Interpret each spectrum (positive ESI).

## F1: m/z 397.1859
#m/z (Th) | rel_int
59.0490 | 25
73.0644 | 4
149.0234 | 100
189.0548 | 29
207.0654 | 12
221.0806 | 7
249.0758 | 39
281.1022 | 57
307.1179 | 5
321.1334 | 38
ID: Likely formula C20H28O8 ([M+H]+, ion C20H29O8+). Confidence 0.73. It comes off at 946 s.
Peak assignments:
- 59.0490: C3H7O+
- 149.0234: C8H5O3+
- 189.0548: C11H9O3+
- 207.0654: C11H11O4+ loss of C9H18O4
- 221.0806: C12H13O4+ loss of C8H16O4
- 249.0758: C13H13O5+ loss of C7H16O3
- 281.1022: C14H17O6+ loss of C6H12O2
- 307.1179: C16H19O6+ loss of C4H10O2
- 321.1334: C17H21O6+ loss of C3H8O2

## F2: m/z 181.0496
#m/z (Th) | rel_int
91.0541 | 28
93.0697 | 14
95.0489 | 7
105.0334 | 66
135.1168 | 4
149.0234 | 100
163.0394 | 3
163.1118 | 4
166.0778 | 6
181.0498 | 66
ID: Composition C9H9O4+; not identified further. Confidence 1.00. It comes off at 796 s.
Peak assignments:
- 91.0541: C7H7+ loss of C2H2O4
- 93.0697: C7H9+ loss of C2O4
- 95.0489: C6H7O+ loss of C3H2O3
- 105.0334: C7H5O+ loss of C2H4O3
- 149.0234: C8H5O3+ loss of CH4O
- 181.0498: C9H9O4+ (precursor)

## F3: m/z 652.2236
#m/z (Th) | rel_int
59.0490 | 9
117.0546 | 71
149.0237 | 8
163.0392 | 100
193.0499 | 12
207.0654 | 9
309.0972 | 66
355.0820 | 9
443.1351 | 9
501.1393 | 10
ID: Likely formula C30H34O15 ([M+NH4]+, ion C30H38NO15+). Class: Carboxylic acids and derivatives. Confidence 0.99. It comes off at 997 s.
Peak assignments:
- 59.0490: C3H7O+
- 117.0546: C5H9O3+
- 149.0237: C8H5O3+
- 163.0392: C9H7O3+
- 193.0499: C10H9O4+
- 207.0654: C11H11O4+
- 309.0972: C15H17O7+
- 355.0820: C19H15O7+
- 501.1393: C25H25O11+ loss of C5H13NO4

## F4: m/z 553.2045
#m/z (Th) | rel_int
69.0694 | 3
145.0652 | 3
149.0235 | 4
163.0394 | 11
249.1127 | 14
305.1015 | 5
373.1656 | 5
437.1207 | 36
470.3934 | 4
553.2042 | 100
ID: Likely formula C28H34O10 ([M+Na]+, ion C28H34NaO10+). Confidence 0.90. It comes off at 1122 s.
Peak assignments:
- 69.0694: C5H9+
- 145.0652: C10H9O+
- 149.0235: C8H5O3+
- 163.0394: C9H7O3+
- 249.1127: C14H17O4+
- 305.1015: C16H17O6+
- 437.1207: C22H22NaO8+ loss of C6H12O2
- 553.2042: C28H34NaO10+ (precursor)

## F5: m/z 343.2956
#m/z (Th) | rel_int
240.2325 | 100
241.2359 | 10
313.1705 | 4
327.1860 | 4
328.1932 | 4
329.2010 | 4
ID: Composition C19H39N2O3+; not identified further. Confidence 1.00. It comes off at 827 s.
Peak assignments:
- 240.2325: C15H30NO+ loss of C4H9NO2

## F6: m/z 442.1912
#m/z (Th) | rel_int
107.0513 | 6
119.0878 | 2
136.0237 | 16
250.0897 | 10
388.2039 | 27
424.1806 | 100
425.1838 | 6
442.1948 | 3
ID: Unknown. It comes off at 515 s.

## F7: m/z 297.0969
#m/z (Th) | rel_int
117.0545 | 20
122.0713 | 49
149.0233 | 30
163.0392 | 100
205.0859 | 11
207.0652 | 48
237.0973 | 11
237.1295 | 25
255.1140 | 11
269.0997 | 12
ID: Likely formula C14H16O7 ([M+H]+, ion C14H17O7+). Confidence 0.95. It comes off at 741 s.
Peak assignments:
- 117.0545: C5H9O3+ loss of C9H8O4
- 149.0233: C8H5O3+ loss of C6H12O4
- 163.0392: C9H7O3+ loss of C5H10O4
- 205.0859: C12H13O3+ loss of C2H4O4
- 207.0652: C11H11O4+ loss of C3H6O3

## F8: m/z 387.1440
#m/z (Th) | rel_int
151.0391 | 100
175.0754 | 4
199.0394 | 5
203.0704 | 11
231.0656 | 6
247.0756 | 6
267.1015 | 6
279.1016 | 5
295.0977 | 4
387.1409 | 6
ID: Composition C21H23O7+; not identified further. Confidence 0.98. It comes off at 574 s.
Peak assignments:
- 151.0391: C8H7O3+
- 199.0394: C12H7O3+ loss of C9H16O4
- 203.0704: C12H11O3+ loss of C9H12O4
- 231.0656: C13H11O4+ loss of C8H12O3
- 267.1015: C17H15O3+ loss of C4H8O4
- 279.1016: C18H15O3+ loss of C3H8O4
- 387.1409: C21H23O7+ (precursor)

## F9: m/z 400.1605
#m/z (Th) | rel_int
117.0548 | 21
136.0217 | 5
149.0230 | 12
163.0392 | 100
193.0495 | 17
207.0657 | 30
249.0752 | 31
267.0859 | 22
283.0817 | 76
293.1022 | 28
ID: Likely formula C18H22O9 ([M+NH4]+, ion C18H26NO9+). Confidence 0.94. It comes off at 795 s.
Peak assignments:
- 117.0548: C5H9O3+
- 149.0230: C8H5O3+
- 163.0392: C9H7O3+
- 193.0495: C10H9O4+
- 207.0657: C11H11O4+ loss of C7H15NO5
- 249.0752: C13H13O5+ loss of C5H13NO4
- 267.0859: C13H15O6+ loss of C5H11NO3
- 283.0817: C13H15O7+ loss of C5H11NO2
- 293.1022: C15H17O6+ loss of C3H9NO3

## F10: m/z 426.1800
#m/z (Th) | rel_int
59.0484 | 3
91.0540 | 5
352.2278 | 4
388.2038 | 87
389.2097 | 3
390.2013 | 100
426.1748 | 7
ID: No confident match or formula. It comes off at 683 s.

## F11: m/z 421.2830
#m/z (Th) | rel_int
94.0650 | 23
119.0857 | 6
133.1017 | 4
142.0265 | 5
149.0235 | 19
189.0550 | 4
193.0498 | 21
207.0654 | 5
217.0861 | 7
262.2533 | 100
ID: Likely formula C20H41N2O5P ([M+H]+, ion C20H42N2O5P+). Confidence 0.94. It comes off at 773 s.
Structure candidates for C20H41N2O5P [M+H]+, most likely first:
- CCCCCCCCCC=CCCC=CC(O)C(N)COP(=O)(O)OCCN (in silico) 16%
- not listed 84%
Peak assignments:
- 94.0650: C6H8N+
- 119.0857: C9H11+
- 133.1017: C10H13+
- 142.0265: C2H9NO4P+
- 262.2533: C18H32N+ loss of C2H10NO5P

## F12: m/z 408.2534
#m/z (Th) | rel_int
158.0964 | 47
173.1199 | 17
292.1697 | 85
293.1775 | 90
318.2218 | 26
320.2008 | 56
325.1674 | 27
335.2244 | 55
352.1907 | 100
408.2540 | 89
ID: Composition C26H34NO3+; not identified further. Confidence 1.00. It comes off at 1121 s.
Peak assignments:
- 158.0964: C11H12N+
- 173.1199: C12H15N+•
- 292.1697: C20H22NO+ loss of C6H12O2
- 293.1775: C20H23NO+•
- 318.2218: C23H28N+ loss of C3H6O3
- 320.2008: C22H26NO+ loss of C4H8O2
- 325.1674: C20H23NO3+•
- 335.2244: C23H29NO+•
- 352.1907: C22H26NO3+ loss of C4H8
- 408.2540: C26H34NO3+ (precursor)

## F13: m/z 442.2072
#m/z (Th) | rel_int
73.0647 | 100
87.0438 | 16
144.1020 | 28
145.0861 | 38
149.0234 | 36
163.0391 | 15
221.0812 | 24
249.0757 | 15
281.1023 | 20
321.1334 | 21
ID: Composition C21H32NO9+; not identified further. Confidence 0.96. It comes off at 1086 s.
Peak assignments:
- 73.0647: C4H9O+
- 87.0438: C4H7O2+
- 145.0861: C7H13O3+
- 149.0234: C8H5O3+
- 163.0391: C9H7O3+
- 221.0812: C12H13O4+
- 249.0757: C13H13O5+ loss of C8H19NO4
- 281.1023: C14H17O6+ loss of C7H15NO3
- 321.1334: C17H21O6+ loss of C4H11NO3

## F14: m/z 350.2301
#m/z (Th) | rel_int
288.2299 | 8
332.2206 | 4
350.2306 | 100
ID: Likely formula C18H33NO4 ([M+Na]+, ion C18H33NNaO4+). Confidence 0.99. It comes off at 875 s.
Peak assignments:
- 288.2299: C17H31NNaO+ loss of CH2O3
- 350.2306: C18H33NNaO4+ (precursor)

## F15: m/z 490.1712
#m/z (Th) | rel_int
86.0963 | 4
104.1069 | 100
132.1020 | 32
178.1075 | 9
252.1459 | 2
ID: Ion formula probably C24H28NO10+. This ion alone may not settle the call. Confidence 0.70. It comes off at 1040 s.
Peak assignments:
- 178.1075: C7H16NO4+

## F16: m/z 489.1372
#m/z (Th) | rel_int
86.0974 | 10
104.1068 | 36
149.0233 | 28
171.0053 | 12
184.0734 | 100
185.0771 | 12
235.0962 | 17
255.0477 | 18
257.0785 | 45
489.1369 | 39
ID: Unknown. It comes off at 866 s.

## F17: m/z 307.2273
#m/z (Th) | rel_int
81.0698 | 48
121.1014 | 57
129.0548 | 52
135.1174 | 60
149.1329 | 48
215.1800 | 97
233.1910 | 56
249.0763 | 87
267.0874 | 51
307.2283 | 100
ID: Composition C19H31O3+; not identified further. Confidence 1.00. It comes off at 973 s.
Peak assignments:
- 81.0698: C6H9+
- 121.1014: C9H13+ loss of C10H18O3
- 129.0548: C6H9O3+ loss of C13H22
- 135.1174: C10H15+ loss of C9H16O3
- 149.1329: C11H17+ loss of C8H14O3
- 215.1800: C16H23+ loss of C3H8O3
- 307.2283: C19H31O3+ (precursor)

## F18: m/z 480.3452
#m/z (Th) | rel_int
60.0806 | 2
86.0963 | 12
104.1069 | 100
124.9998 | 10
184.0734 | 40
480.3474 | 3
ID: Composition C24H51NO6P+; not identified further. Confidence 1.00. It comes off at 1060 s.
Peak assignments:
- 86.0963: C5H12N+
- 104.1069: C5H14NO+
- 124.9998: C2H6O4P+
- 184.0734: C5H15NO4P+
- 480.3474: C24H51NO6P+ (precursor)

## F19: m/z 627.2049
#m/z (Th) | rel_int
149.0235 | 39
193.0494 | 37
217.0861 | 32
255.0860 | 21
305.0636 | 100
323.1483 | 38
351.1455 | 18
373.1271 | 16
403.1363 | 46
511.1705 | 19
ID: Likely formula C30H36O13 ([M+Na]+, ion C30H36NaO13+). Class: Carboxylic acids and derivatives. Confidence 0.92. It comes off at 1028 s.
Peak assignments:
- 149.0235: C8H5O3+
- 193.0494: C10H9O4+
- 217.0861: C13H13O3+
- 255.0860: C12H15O6+
- 305.0636: C13H14NaO7+
- 323.1483: C17H23O6+
- 373.1271: C20H21O7+
- 403.1363: C19H24NaO8+

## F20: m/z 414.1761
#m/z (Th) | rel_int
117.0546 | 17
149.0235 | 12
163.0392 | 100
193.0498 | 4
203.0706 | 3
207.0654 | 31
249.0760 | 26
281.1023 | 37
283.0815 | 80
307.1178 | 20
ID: Likely formula C19H24O9 ([M+NH4]+, ion C19H28NO9+). Confidence 0.90. It comes off at 962 s.
Peak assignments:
- 117.0546: C5H9O3+
- 149.0235: C8H5O3+
- 163.0392: C9H7O3+
- 193.0498: C10H9O4+
- 207.0654: C11H11O4+
- 249.0760: C13H13O5+ loss of C6H15NO4
- 281.1023: C14H17O6+ loss of C5H11NO3
- 283.0815: C13H15O7+ loss of C6H13NO2
- 307.1178: C16H19O6+ loss of C3H9NO3

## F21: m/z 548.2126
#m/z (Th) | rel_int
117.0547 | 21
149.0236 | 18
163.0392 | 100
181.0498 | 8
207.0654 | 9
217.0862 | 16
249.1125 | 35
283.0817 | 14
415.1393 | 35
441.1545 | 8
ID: Likely formula C27H30O11 ([M+NH4]+, ion C27H34NO11+). Confidence 0.96. It comes off at 1126 s.
Peak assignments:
- 117.0547: C5H9O3+
- 149.0236: C8H5O3+
- 163.0392: C9H7O3+
- 181.0498: C9H9O4+
- 207.0654: C11H11O4+
- 217.0862: C13H13O3+
- 249.1125: C14H17O4+
- 283.0817: C13H15O7+
- 415.1393: C22H23O8+ loss of C5H11NO3
- 441.1545: C24H25O8+ loss of C3H9NO3

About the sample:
Source given for the study: environmental samples
MS platform: Q Exactive
Preparation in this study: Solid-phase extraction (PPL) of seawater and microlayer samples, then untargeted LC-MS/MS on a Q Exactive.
Setting: seaspray mesocosm
Material: total organic matter
Extract: solid-phase extraction (PPL)
Project: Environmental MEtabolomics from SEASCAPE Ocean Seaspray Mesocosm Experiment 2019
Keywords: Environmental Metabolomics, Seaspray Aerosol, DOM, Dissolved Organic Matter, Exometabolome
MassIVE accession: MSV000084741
